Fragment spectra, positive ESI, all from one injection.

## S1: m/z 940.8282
25-100%: [597.4883 [C39H65O4+]	645.5779	643.5609	940.8295 [C60H110NO6+ precursor]	644.5632 [C41H74NO4+]	598.4922	261.2206 [C18H29O+]	646.5790	923.7975]
0-25%: [924.8101 [C59H106NO6+ (CH4 lost)]	646.6065	645.6151	599.4937	925.8098	598.3981	317.2379	647.5863	121.1012 [C9H13+]	109.0952	923.6025	263.2356	905.7942 [C60H105O5+ (H2O + NH3 lost)]	243.2109 [C18H27+]	923.8450	147.1164 [C11H15+]	123.1180 [C9H15+]	149.1308	300.2025	632.9512	924.3297	163.1495 [C12H19+]	383.3492	711.5980 [C46H79O5+]	315.2212	647.9499	333.2353]
Assignment: Ion formula C60H110NO6+; adduct and structure open. Likely class: Glycerolipids. Elutes at 9.4 min. CE 20.

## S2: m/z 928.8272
25-100%: [629.5477 [C41H73O4+]	601.5167 [C39H69O4+]	631.5612	630.5527 [C40H72NO4+]	928.8282 [C59H110NO6+ precursor]	602.5176	632.5667]
0-25%: [603.5269	911.8163 [C59H107O6+ (NH3 lost)]	109.1021 [C8H13+]	263.2349	633.5686	265.2557 [C18H33O+]	911.7752	912.8157	293.2821	151.1473	367.3184	912.7811	135.1178	121.1010	339.2926	913.8243	604.5201	647.4788	245.2224	123.1181	911.9828	294.3018	149.1338	247.2439	368.3311	631.4154	155.1310	319.2589	602.4507]
Assignment: Ion formula C59H110NO6+; adduct and structure open. Likely class: Glycerolipids. Elutes at 9.4 min. CE 20.

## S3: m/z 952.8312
25-100%: [657.5791 [C43H77O4+]	595.4701 [C39H63O4+]	952.8365 [C61H110NO6+ precursor]]
0-25%: [658.5951	658.5665	596.4647	935.8007	596.4880 [C35H66NO6+]	261.2207 [C18H29O+]	397.3602	937.8195	659.5975	659.5634 [C42H75O5+]	317.2455	147.1153	597.4811	936.8430	243.2113 [C18H27+]	917.7701	262.2205	244.2155	936.8038	660.6013	121.1033	133.1015	135.1188	173.1292	149.1351	656.5510	918.8094	159.1112	540.4017	145.0989	917.8235	149.1259	644.6744]
Assignment: Level 3: TG 58:6 | C61H106O6 | [M+NH4]+. Elutes at 9.3 min. CE 20.

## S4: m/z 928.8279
25-100%: [629.5486 [C41H73O4+]	601.5187 [C39H69O4+]	631.5633 [C41H75O4+]	928.8279 [C59H110NO6+ precursor]	632.5677 [C40H74NO4+]	602.5197	630.5512]
0-25%: [603.5224	911.8095 [C59H107O6+ (NH3 lost)]	912.8094 [C58H106NO6+ (CH4 lost)]	263.2406	633.5688	604.5356 [C38H70NO4+]	599.5018 [C39H67O4+]	600.4923	319.2610	547.4573	109.0954	149.1320	109.1049	603.4457	293.2894	913.8127	367.3218	123.1185	265.2607	135.1147	121.1055	631.5016	265.2450	135.1219	163.1460	627.5233	240.0441	121.0992	245.2291]
Assignment: Ion formula C59H110NO6+; adduct and structure open. Likely class: Glycerolipids. Elutes at 9.4 min. CE 20.

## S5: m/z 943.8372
25-100%: [598.4916	644.5687 [C41H74NO4+]	646.5721	645.5826	647.5805 [C40H75N2O4+]	597.4890 [C34H65N2O6+]	925.8124	941.8299	599.4901	645.5525 [C41H73O5+]	646.6005 [C38H80NO6+]	924.8177	250.2550 [C17H32N+]	485.3716	261.2289]
0-25%: [598.5220 [C39H68NO3+]	264.9523	908.0153	925.7682	107.0859 [C8H11+]	926.8471	648.6022	644.5981 [C42H78NO3+]	159.1190	941.3799	647.6196	263.2314	163.1492 [C12H19+]	135.1185 [C10H15+]	262.2269	603.5635 [C36H75O6+]	926.7828	645.6211	924.8727	264.2419	570.5376]
Assignment: Ion formula C59H111N2O6+; adduct and structure open. This ion alone may not settle the call. Elutes at 9.4 min. CE 20.

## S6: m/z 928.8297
25-100%: [631.5617	632.5675	599.5004	928.8276 [C59H110NO6+ precursor]	601.5161	629.5473]
0-25%: [600.5060	602.5201	911.8008	630.5490	633.5680	603.5324 [C39H71O4+]	912.8089 [C58H106NO6+ (CH4 lost)]	263.2357	627.5349 [C41H71O4+]	109.1030	265.2482	913.8107	628.5382	337.2800	123.1175	135.1190	631.4960	261.2238	161.1324	634.5908	369.3369	245.2319	137.1330	151.1475	600.3923	634.5612	319.2661	633.4877	121.1005	893.8001]
Assignment: Ion formula C59H110NO6+; adduct and structure open. Likely class: Glycerolipids. Elutes at 9.4 min. CE 20.

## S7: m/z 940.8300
25-100%: [597.4832	645.5761	940.8309 [C60H110NO6+ precursor]	643.5643 [C42H75O4+]	646.5841 [C41H76NO4+]	598.4867	644.5547]
0-25%: [317.2385	924.7996 [C59H106NO6+ (CH4 lost)]	261.2217 [C18H29O+]	923.8287	923.7773	601.8121	599.5000	261.2105	123.1194	243.2097	149.1325 [C11H17+]	924.8277	647.5732	263.2426	161.1319 [C12H17+]	641.5500 [C42H73O4+]	263.2282	598.3958	121.1023	906.7925	905.7963	135.1188	145.0874	646.0311	646.5154	645.5043	151.1495	647.5961	109.0985]
Assignment: Ion formula C60H110NO6+; adduct and structure open. Likely class: Glycerolipids. Elutes at 9.4 min. CE 20.

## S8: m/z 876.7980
25-100%: [603.5325 [C39H71O4+]	575.5013 [C37H67O4+]	579.5323 [C37H71O4+]	604.5348	576.5044	876.7960 [C55H106NO6+ precursor]	580.5363]
0-25%: [577.5130	263.2363 [C18H31O+]	605.5391	581.5405	578.5212 [C36H68NO4+]	109.1025 [C8H13+]	239.2347	123.1175	245.2258	341.3028	137.1329	579.4838	313.2711	111.1179	121.1024	267.2726	135.1154	163.1486	151.1499	575.4368	267.2614	165.1642	264.2432	175.1493	319.2539]
Assignment: Ion formula C55H106NO6+; adduct and structure open. Likely class: Glycerolipids. Elutes at 9.3 min. CE 20.

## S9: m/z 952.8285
25-100%: [657.5769	595.4675	952.8269 [C61H110NO6+ precursor]	596.4705 [C38H62NO4+]	658.5953]
0-25%: [658.5692	935.8079 [C61H107O6+ (NH3 lost)]	936.8115 [C60H106NO6+ (CH4 lost)]	119.0809	261.2228 [C18H29O+]	659.5961	147.1173 [C11H15+]	109.0985	937.8324	512.3994 [C29H54NO6+]	135.1160	259.2072	597.4678	123.1160	329.2496	317.2496	917.7941	655.5668	397.3579	107.0887	121.0965	397.3768	161.1374	241.1858	187.1479	660.6061	159.1143	149.1268	161.1275	918.7844	173.1339]
Assignment: Ion formula C61H110NO6+; adduct and structure open. Likely class: Glycerolipids. Elutes at 9.3 min. CE 20.

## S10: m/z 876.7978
25-100%: [575.5018 [C37H67O4+]	603.5320	579.5317	604.5352	576.5038	876.7964 [C55H106NO6+ precursor]	580.5358]
0-25%: [577.5101	263.2361 [C18H31O+]	605.5379	581.5391	123.1176 [C9H15+]	239.2361 [C16H31O+]	109.1020 [C8H13+]	245.2259	578.5162	341.3014	137.1330	313.2717	267.2701	121.1019	603.4626	264.2386	163.1499	161.1332	135.1182	319.2519	147.1169	111.1173	149.1348	575.4051	151.1463]
Assignment: Ion formula C55H106NO6+; adduct and structure open. Likely class: Glycerolipids. Elutes at 9.3 min. CE 20.

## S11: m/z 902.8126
25-100%: [601.5179 [C39H69O4+]	603.5314	605.5472	602.5204	902.8134 [C57H108NO6+ precursor]	604.5349	606.5506]
0-25%: [607.5559	263.2360 [C18H31O+]	885.7891 [C57H105O6+ (NH3 lost)]	265.2526 [C18H33O+]	341.3044 [C21H41O3+]	109.1016 [C8H13+]	629.5474	886.7911 [C56H104NO6+ (CH4 lost)]	123.1175	245.2239	121.1010	575.4966	135.1161	137.1342	267.2689	608.5695	149.1329	261.2213	337.2764	601.4209	264.2399	603.4549	319.2621	247.2399	111.1179	602.4533	151.1497	339.2928	630.5494]
Assignment: Ion formula C57H108NO6+; adduct and structure open. Likely class: Glycerolipids. Elutes at 9.4 min. CE 20.

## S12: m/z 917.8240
25-100%: [619.5427 [C38H71N2O4+]	147.1160	603.5223	634.5801 [C40H76NO4+]	605.5718	881.6396]
0-25%: [416.3603	149.1196	615.5391 [C40H71O4+]	329.2986 [C22H37N2+]	204.1946	586.4640	262.2330	615.5140	135.1201	149.1307	631.5775 [C40H75N2O3+]	605.5469 [C34H73N2O6+]	815.6865]
Assignment: Ion formula C57H109N2O6+; adduct and structure open. This ion alone may not settle the call. Elutes at 9.3 min. CE 20.

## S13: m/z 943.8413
25-100%: [599.4890	645.5737	645.6017 [C39H81O6+]	119.0880	598.4694	647.5677 [C41H75O5+]	943.8283	643.5834 [C41H75N2O3+]	648.6025	647.5957	646.5590	598.5304	599.5198 [C38H67N2O3+]	646.6013 [C38H80NO6+]	263.2307	862.9635]
0-25%: [244.2177	601.5289 [C38H69N2O3+]	603.5605 [C36H75O6+]	243.1936	107.0784	245.1844	318.2496	142.1337	299.2542	644.5797 [C38H78NO6+]	925.8300 [C59H109N2O5+ (H2O lost)]	150.1235	365.3329	493.4033	643.5370 [C41H71O5+]	793.7180	113.1276	245.2219	420.1265	613.8052]
Assignment: Ion formula C59H111N2O6+; adduct and structure open. This ion alone may not settle the call. Elutes at 9.3 min. CE 20.

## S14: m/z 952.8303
25-100%: [657.5778	595.4745 [C39H63O4+]	658.5855 [C42H76NO4+]	952.8427 [C61H110NO6+ precursor]]
0-25%: [596.4722 [C38H62NO4+]	261.2201	659.5868	935.8018	597.4849	936.8265	187.1430	135.1152	658.5441 [C41H72NO5+]	119.0891	161.1369	243.2143	133.1004	121.0962	539.4479	123.1165	335.2565	145.0986	656.5586	929.7982	655.5555	317.2511	262.2292	937.8383	263.2413	155.1110	259.2184	149.1348	657.0717	131.0945	660.5798	109.1071]
Assignment: Ion formula C61H110NO6+; adduct and structure open. Likely class: Glycerolipids. Elutes at 9.4 min. CE 20.

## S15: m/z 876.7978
25-100%: [575.5027 [C37H67O4+]	603.5327 [C39H71O4+]	579.5338 [C37H71O4+]	576.5037	604.5356	580.5358	876.7983 [C55H106NO6+ precursor]]
0-25%: [577.5089	263.2357	605.5354	581.5390	109.1013 [C8H13+]	239.2357	245.2255	313.2723	123.1186	341.3031	137.1332	578.5244	111.1180	319.2637	123.1124	264.2407	161.1313	267.2718	175.1474	107.0849	606.5503]
Assignment: Ion formula C55H106NO6+; adduct and structure open. Likely class: Glycerolipids. Elutes at 9.3 min. CE 20.

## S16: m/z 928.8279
25-100%: [631.5640 [C41H75O4+]	601.5151	629.5478 [C41H73O4+]	928.8320 [C59H110NO6+ precursor]	632.5679	630.5515]
0-25%: [602.5193	599.5020 [C39H67O4+]	603.5265	633.5704	911.7949	600.5065	912.8098 [C58H106NO6+ (CH4 lost)]	263.2396 [C18H31O+]	911.8253	604.5345	913.8062	123.1186	109.1019	121.1015	149.1339	137.1365	367.3214	627.5194	627.5552	245.2287	135.1169	111.1165	631.4500	293.2819	603.5728	628.5397	529.5305	319.2521	265.2583	163.1309]
Assignment: Ion formula C59H110NO6+; adduct and structure open. Likely class: Glycerolipids. Elutes at 9.4 min. CE 20.

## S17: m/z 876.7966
25-100%: [603.5331 [C39H71O4+]	575.4987	579.5297	604.5440	576.5103	876.7974 [C55H106NO6+ precursor]	580.5285 [C36H70NO4+]]
0-25%: [263.2336	577.5153	161.1217	147.1068	578.5114	604.4590	605.5356	602.5057	109.0996	605.5637	580.5701 [C37H74NO3+]	581.5419	606.5503	874.7695	337.2799	151.1495	245.2307	603.7533	135.1102	631.1911	860.7202	109.1057	107.0848	577.4196	246.2323	603.6967	155.1426	190.1660	267.2910]
Assignment: Ion formula C55H106NO6+; adduct and structure open. Likely class: Glycerolipids. Elutes at 9.4 min. CE 20.

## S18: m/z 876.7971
25-100%: [603.5331 [C39H71O4+]	575.5031 [C37H67O4+]	579.5317	604.5356	576.5036	580.5362	876.7990 [C55H106NO6+ precursor]]
0-25%: [577.5114	263.2347	605.5380	581.5335	239.2391	109.1025	245.2275	137.1328	341.3049	175.1499	313.2738	189.1561	193.1490	163.1515	121.1031	267.2664	264.2407	123.1154	569.1060	605.5704	135.1179	149.1336	578.5141	342.3181	111.1182	337.2716]
Assignment: Ion formula C55H106NO6+; adduct and structure open. Likely class: Glycerolipids. Elutes at 9.3 min. CE 20.

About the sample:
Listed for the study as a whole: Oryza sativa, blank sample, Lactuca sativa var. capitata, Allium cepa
Instrument: Waters Xevo G2 Q-Tof
Run details: biomaterial provider: National BioResource Project; tissue: seed; strain: B01167
Study: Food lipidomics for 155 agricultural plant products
